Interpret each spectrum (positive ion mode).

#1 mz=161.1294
55.0539 6 C4H7+
69.0694 6 C5H9+ loss of C7H8
77.0387 8 C6H5+ loss of C6H12
79.0544 6 C6H7+ loss of C6H10
81.0703 20 C6H9+ loss of C6H8
84.9600 13
91.0549 9 C7H7+ loss of C5H10
93.0702 12 C7H9+ loss of C5H8
105.0697 100 C8H9+ loss of C4H8
107.0864 6 C8H11+ loss of C4H6
117.0700 8 C9H9+ loss of C3H8
118.0343 7
119.0853 42 C9H11+ loss of C3H6
120.9803 6
131.0846 8 C10H11+ loss of C2H6
133.1009 27 C10H13+ loss of C2H4
159.1183 6
161.1328 35 C12H17+ (precursor)
Annotation?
Ion formula C12H17+; adduct and structure open. tR 6.9 min.

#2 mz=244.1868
55.0543 39 C4H7+
57.0699 27 C4H9+
81.0698 66 C6H9+
83.0852 74 C6H11+
93.0699 37 C7H9+
95.0855 51 C7H11+
97.0645 28 C6H9O+
97.1010 61 C7H13+
100.0753 26 C5H10NO+
107.0855 46 C8H11+
111.0798 34 C7H11O+
114.0910 28 C6H12NO+
121.1014 53 C9H13+
163.1478 82 C12H19+ loss of CH7NO3
173.1318 28 C13H17+ loss of H9NO3
180.1743 100 C12H22N+ loss of CH2O2 + H2O
198.1857 28 C12H24NO+ loss of CH2O2
226.1806 47 C13H24NO2+ loss of H2O
Annotation?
Likely formula C13H25NO3 ([M+H]+, ion C13H26NO3+). tR 7.0 min.
Possible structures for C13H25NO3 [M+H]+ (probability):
- 13-amino-13-oxotridecanoic acid, NC(=O)CCCCCCCCCCCC(=O)O (in silico): 0.19
- none of these: 0.81

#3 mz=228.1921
55.0542 45 C4H7+
55.9339 13
67.0540 29 C5H7+
69.0697 25 C5H9+
81.0698 52 C6H9+
83.0859 24 C6H11+
91.0541 11 C7H7+
93.0698 20 C7H9+
95.0854 100 C7H11+
109.1012 52 C8H13+
123.1164 11 C9H15+
123.9458 11
128.9513 15
145.9292 18
146.9608 14
163.9399 18
181.9499 37
184.9696 30
What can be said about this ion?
Ion formula C13H26NO2+; adduct and structure open. tR 7.4 min.

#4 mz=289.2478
55.0541 24 C4H7+
69.0696 35 C5H9+
81.0696 100 C6H9+
88.0760 22
93.0699 43 C7H9+
95.0855 59 C7H11+
105.0701 26 C8H9+
106.0860 28
107.0854 52 C8H11+
109.1009 50 C8H13+
119.0853 23 C9H11+
121.1013 49 C9H13+
123.1171 20 C9H15+
133.1013 22 C10H13+
135.1169 34 C10H15+
149.1328 29 C11H17+
159.1176 21 C12H15+
161.1320 19 C12H17+
Which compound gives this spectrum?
Ion formula C20H33O+; adduct and structure open. tR 8.6 min.

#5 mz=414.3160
69.0696 37 C5H9+
81.0697 100 C6H9+
93.0696 50 C7H9+
95.0853 83 C7H11+
105.0699 42 C8H9+
107.0850 54 C8H11+
109.1009 56 C8H13+
119.0851 50 C9H11+
121.1012 56 C9H13+
123.1164 26 C9H15+
133.1007 36 C10H13+
135.1164 63 C10H15+
145.1018 25 C11H13+
147.1167 34 C11H15+
159.1172 26 C12H15+
161.1325 35 C12H17+
201.1637 31 C15H21+
271.2413 24 C20H31+
Identity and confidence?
Likely formula C23H40O5 ([M+NH4]+, ion C23H44NO5+). tR 8.7 min.

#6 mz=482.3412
69.0695 57 C5H9+
81.0698 75 C6H9+
93.0700 55 C7H9+
95.0857 69 C7H11+
107.0855 49 C8H11+
109.1011 100 C8H13+
133.1009 44 C10H13+
135.1166 77 C10H15+
147.1164 63 C11H15+
149.1321 65 C11H17+
159.0648 62 C7H11O4+
159.1166 58 C12H15+
161.1322 93 C12H17+
175.1481 73 C13H19+
189.1638 45 C14H21+
201.1635 69 C15H21+
215.1791 87 C16H23+
271.2415 90 C20H31+
Best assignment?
Likely formula C27H44O6 ([M+NH4]+, ion C27H48NO6+). Class: Prenol lipids. tR 9.8 min.

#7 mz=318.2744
60.0439 9 C2H6NO+
67.0540 12 C5H7+
69.0697 52 C5H9+
79.0540 8 C6H7+
81.0699 100 C6H9+
82.0732 8
84.0805 9 C5H10N+
93.0695 19 C7H9+
95.0860 23 C7H11+
100.0757 7 C5H10NO+
105.0699 8 C8H9+
107.0853 10 C8H11+
108.0802 18 C7H10N+
121.1010 11 C9H13+
126.0909 36 C7H12NO+
133.1014 13 C10H13+
135.1170 7 C10H15+
137.1326 9 C10H17+
What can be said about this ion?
Ion formula C21H36NO+; adduct and structure open. tR 9.8 min.

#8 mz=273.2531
55.0540 18 C4H7+
67.0540 16 C5H7+
69.0696 51 C5H9+
81.0697 100 C6H9+
83.0854 27 C6H11+
93.0699 38 C7H9+
95.0855 80 C7H11+
107.0854 44 C8H11+
109.1011 46 C8H13+
121.1010 37 C9H13+
123.1166 30 C9H15+
133.1008 23 C10H13+
135.1167 29 C10H15+
149.1323 31 C11H17+
161.1323 18 C12H17+
163.1479 24 C12H19+
203.1794 17 C15H23+ loss of C5H10
217.1949 22 C16H25+ loss of C4H8
Best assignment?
Ion formula C20H33+; adduct and structure open. tR 9.9 min.

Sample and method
Source: Taonia atomaria
MS platform: LCMS q-TOF
Study design: Surface metabolome of the brown alga Taonia atomaria was compared between basal, median and apical thallus parts sampled at two sites. Surface extracts were made by a 5 s methanol dip and analysed by LC-QToF MS in positive mode.
Sample: extract: methanol surface dip (5 s); material: thallus surface
Data set: Taonia atomaria intrathallE project LCMS pos
Accession: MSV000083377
